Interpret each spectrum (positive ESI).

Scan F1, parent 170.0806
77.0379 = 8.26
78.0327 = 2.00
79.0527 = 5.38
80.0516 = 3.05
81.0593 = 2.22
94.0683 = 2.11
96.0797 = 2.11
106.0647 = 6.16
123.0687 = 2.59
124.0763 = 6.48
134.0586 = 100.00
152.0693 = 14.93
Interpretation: Losses: H2O (water) to 152.0693, H4O2 (two waters) to 134.0586. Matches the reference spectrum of pyridoxine. Formula C8H11NO3, ion [M+H]+, structure Cc1ncc(CO)c(CO)c1O. Stereochemistry is not determined. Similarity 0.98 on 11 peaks. Retention 92 s.

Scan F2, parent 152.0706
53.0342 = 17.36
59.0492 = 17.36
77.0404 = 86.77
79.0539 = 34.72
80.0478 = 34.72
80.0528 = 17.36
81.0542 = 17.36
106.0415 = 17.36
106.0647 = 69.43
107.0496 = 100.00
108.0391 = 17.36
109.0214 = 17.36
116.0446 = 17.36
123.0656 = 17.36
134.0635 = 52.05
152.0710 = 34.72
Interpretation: Peaks explained: 107.0496 C7H7O+, 106.0647 C7H8N+, 80.0478 C5H6N+, 79.0539 C6H7+. Ion C8H10NO2+, likely [M+H]+ of C8H9NO2; structure open. (p = 0.94). Retention 93 s.
Ranked candidates for C8H9NO2 [M+H]+: 4-Hydroxyphenylacetamide, NC(=O)Cc1ccc(O)cc1, p=0.23; not listed, p=0.77

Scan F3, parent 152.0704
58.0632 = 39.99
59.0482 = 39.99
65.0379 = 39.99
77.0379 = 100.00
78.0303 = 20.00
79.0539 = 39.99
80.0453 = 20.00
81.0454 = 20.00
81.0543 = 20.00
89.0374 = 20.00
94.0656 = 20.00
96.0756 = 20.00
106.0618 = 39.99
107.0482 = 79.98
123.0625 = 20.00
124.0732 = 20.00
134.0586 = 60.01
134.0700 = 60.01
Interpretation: Ion formula C8H10NO2+; adduct and structure open. (p = 1.00). Retention 95 s.

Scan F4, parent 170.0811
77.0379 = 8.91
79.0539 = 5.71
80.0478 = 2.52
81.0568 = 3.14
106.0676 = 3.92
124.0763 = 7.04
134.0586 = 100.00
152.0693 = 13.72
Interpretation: Assigned ions: 152.0693 C8H10NO2+, 134.0586 C8H8NO+. C8H11NO3, seen as [M+H]+. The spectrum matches pyridoxine, Cc1ncc(CO)c(CO)c1O (MSI level 2). No standard was run, so an isomer is possible. (Pyridines and derivatives). Retention 95 s.

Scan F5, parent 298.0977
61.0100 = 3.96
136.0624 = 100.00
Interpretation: Fragment formulas: 136.0624 C5H6N5+, 61.0100 C2H5S+. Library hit: 5'-methylthioadenosine; C11H15N5O3S; [M+H]+; C(SC)C1OC(n2cnc3c(N)ncnc32)C(O)C1O. Retention 95 s.

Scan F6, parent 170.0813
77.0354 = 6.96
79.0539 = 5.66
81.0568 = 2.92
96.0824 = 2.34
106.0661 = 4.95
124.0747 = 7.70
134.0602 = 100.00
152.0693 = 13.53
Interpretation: Assigned ions: 152.0693 C8H10NO2+, 134.0602 C8H8NO+, 124.0747 C7H10NO+, 79.0539 C6H7+. C8H11NO3, seen as [M+H]+. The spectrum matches pyridoxine, Cc1ncc(CO)c(CO)c1O (MSI level 2). A positional isomer or stereoisomer could give the same spectrum. Retention 96 s.

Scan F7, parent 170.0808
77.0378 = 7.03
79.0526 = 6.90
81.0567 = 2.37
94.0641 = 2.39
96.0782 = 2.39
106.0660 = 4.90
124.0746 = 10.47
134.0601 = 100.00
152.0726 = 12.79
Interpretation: Fragment formulas: 134.0601 C8H8NO+, 124.0746 C7H10NO+, 77.0378 C6H5+. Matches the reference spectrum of pyridoxine. Formula C8H11NO3, ion [M+H]+, structure n1cc(CO)c(CO)c(O)c1C. Stereochemistry is not determined. Retention 99 s.

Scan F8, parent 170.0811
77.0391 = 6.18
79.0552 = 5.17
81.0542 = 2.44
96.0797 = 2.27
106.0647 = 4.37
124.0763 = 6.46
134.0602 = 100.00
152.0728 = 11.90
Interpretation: Assigned ions: 134.0602 C8H8NO+, 124.0763 C7H10NO+, 77.0391 C6H5+. C8H11NO3, seen as [M+H]+. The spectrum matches pyridoxine, Cc1ncc(CO)c(CO)c1O (MSI level 2). Retention 103 s.

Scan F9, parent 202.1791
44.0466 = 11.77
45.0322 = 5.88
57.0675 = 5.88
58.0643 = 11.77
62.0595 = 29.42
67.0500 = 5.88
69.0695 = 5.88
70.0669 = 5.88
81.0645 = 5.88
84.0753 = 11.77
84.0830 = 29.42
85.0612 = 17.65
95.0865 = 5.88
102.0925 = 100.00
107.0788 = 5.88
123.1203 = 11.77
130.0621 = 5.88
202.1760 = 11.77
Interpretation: Fragment formulas: 102.0925 C5H12NO+, 62.0595 C2H8NO+, 58.0643 C3H8N+. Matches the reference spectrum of 4-Hydroxy-1-(2-hydroxyethyl)-2,2,6,6-tetramethylpiperidine. Formula C11H23NO2, ion [M+H]+, structure CC1(C)CC(O)CC(C)(C)N1CCO. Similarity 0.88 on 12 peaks. Retention 107 s.

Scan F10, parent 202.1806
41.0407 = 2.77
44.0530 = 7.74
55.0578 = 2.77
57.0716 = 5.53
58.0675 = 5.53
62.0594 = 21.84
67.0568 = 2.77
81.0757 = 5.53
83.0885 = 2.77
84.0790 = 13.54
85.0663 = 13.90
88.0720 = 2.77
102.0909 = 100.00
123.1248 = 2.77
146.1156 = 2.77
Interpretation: Peaks explained: 102.0909 C5H12NO+, 62.0594 C2H8NO+. [M+H]+, C11H23NO2, CC1(C)CC(O)CC(C)(C)N1CCO, 4-Hydroxy-1-(2-hydroxyethyl)-2,2,6,6-tetramethylpiperidine [level 2] A positional isomer or stereoisomer could give the same spectrum. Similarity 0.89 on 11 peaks. Retention 111 s.

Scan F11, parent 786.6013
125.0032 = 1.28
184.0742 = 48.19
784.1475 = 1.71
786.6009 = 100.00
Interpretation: Level 3: PC 36:2 | C44H84NO8P | [M+H]+. Only the total of carbons and double bonds is known. Retention 115 s.

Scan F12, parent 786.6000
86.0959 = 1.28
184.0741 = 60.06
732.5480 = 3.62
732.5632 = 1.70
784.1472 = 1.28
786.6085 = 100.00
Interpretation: phosphatidylcholine; PC 36:2; C44H84NO8P; [M+H]+. Retention 117 s.

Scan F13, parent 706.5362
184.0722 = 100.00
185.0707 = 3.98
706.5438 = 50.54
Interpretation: [M+H]+ of PC 30:0, C38H76NO8P (rule-based lipid annotation). Retention 117 s.

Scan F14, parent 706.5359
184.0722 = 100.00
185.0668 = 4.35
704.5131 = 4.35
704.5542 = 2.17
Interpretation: [M+H]+ of PC 30:0, C38H76NO8P. (p = 0.95). Retention 119 s.

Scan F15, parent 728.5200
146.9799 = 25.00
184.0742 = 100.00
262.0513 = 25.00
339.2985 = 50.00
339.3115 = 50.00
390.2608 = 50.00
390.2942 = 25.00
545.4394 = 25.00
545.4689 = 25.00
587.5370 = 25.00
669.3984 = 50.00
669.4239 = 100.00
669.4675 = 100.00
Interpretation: Ion formula C38H76NNaO8P+; adduct and structure open. This ion alone may not settle the call. (p = 0.96). Retention 123 s.

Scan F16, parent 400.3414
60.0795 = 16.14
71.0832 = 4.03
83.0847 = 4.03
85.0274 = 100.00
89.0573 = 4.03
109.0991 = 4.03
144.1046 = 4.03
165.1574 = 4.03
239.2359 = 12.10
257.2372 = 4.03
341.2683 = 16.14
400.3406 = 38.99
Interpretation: Main product ions: 341.2683 C20H37O4+, 85.0274 C4H5O2+, 60.0795 C3H10N+. Ion formula C23H46NO4+; adduct and structure open. Class: Fatty Acyls. (p = 1.00). Retention 125 s.

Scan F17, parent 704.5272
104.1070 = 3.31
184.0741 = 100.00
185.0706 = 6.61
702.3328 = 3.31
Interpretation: Ion C38H75NO8P+, likely [M+H]+ of C38H74NO8P; structure open. Class: Glycerophospholipids. (p = 0.98). Retention 125 s.

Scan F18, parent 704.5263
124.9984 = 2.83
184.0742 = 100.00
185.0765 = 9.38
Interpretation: Ion C38H75NO8P+, likely [M+H]+ of C38H74NO8P; structure open. Class: Glycerophospholipids. (p = 0.95). Retention 127 s.

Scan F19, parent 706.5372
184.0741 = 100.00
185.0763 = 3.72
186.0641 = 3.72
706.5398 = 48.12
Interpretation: Level 3: PC 30:0 | C38H76NO8P | [M+H]+. Retention 129 s.

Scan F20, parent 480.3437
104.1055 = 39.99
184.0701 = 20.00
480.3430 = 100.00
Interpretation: Ion formula C24H51NO6P+; adduct and structure open. Class: Glycerophospholipids. (p = 1.00). Retention 130 s.

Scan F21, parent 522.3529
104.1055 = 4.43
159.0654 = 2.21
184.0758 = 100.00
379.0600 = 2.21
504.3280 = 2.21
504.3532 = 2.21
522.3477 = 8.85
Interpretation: Ion formula C26H53NO7P+; adduct and structure open. Class: Glycerophospholipids. (p = 1.00). Retention 131 s.

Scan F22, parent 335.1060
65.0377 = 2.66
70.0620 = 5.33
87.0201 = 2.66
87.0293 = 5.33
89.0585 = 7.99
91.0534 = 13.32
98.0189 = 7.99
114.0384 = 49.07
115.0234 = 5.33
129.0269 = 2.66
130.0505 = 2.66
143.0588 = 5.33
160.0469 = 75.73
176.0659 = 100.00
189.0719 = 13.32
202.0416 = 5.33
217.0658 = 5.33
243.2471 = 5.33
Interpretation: Diagnostic: 91.0534 benzyl/tropylium. Neutral formula C16H18N2O4S ([M+H]+); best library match Penicillin G, SMILES CC1(C)SC2C(N=C(O)Cc3ccccc3)C(=O)N2C1C(=O)O. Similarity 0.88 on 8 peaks. Retention 132 s.

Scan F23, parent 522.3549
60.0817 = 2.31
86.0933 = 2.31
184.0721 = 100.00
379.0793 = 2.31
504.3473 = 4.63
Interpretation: Main product ions: 504.3473 C26H51NO6P+, 184.0721 C5H15NO4P+. Ion formula C26H53NO7P+; adduct and structure open. Class: Glycerophospholipids. (p = 1.00). Retention 134 s.

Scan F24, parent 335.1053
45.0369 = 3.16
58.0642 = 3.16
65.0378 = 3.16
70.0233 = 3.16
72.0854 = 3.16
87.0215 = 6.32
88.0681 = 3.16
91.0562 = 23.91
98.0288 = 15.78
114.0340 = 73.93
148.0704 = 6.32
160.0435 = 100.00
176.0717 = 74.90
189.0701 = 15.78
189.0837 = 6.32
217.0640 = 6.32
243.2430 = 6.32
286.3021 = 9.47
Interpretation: Fragment formulas: 176.0717 C10H10NO2+, 160.0435 C6H10NO2S+, 91.0562 C4H11S+. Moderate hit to Penicillin G, CC1(C)SC2C(N=C(O)Cc3ccccc3)C(=O)N2C1C(=O)O; C16H18N2O4S as [M+H]+. The formula is firmer than the structure. Compound class: Carboxylic acids and derivatives. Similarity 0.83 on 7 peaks. Retention 134 s.

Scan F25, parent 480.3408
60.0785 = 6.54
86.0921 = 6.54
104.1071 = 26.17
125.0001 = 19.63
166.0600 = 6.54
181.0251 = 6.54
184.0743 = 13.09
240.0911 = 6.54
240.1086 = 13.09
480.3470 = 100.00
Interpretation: Peaks explained: 181.0251 C5H10O5P+, 125.0001 C2H6O4P+, 104.1071 C5H14NO+. Ion C24H51NO6P+, likely [M+H]+ of C24H50NO6P; structure open. Class: Glycerophospholipids. (p = 0.94). Retention 137 s.

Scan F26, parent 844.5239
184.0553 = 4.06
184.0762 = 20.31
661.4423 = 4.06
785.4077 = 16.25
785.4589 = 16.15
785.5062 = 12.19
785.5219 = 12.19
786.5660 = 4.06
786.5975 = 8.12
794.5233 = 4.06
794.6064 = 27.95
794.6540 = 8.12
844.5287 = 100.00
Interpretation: No confident match or formula. Retention 140 s.

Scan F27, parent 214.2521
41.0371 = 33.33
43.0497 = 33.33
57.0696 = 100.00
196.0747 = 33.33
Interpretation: Fragment formulas: 57.0696 C4H9+, 41.0371 C3H5+. Ion formula C14H32N+; adduct and structure open. Class: Organonitrogen compounds. (p = 1.00). Retention 142 s.

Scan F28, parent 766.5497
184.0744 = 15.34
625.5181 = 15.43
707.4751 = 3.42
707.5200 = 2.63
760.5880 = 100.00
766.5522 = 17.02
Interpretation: Unassigned. Retention 145 s.

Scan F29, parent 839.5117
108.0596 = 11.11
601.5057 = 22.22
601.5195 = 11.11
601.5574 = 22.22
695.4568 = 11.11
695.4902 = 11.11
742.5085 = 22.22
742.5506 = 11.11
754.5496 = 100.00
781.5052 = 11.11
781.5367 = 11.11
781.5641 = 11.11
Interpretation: Not annotated. Retention 148 s.

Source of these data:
Species: Homo sapiens
Instrument: ABI Sciex 6600 TripleTOF
Study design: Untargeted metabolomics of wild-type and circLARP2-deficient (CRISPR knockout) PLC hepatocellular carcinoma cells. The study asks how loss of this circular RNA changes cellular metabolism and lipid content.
This injection: strain: PLC/PRF/5 (PLC) hepatocellular carcinoma cell line; genotype: wild type; material: Cultured cells; chromatography: HILIC; ACQUITY UPLC BEH Amide (100 x 2.1mm,1.7um)
Title: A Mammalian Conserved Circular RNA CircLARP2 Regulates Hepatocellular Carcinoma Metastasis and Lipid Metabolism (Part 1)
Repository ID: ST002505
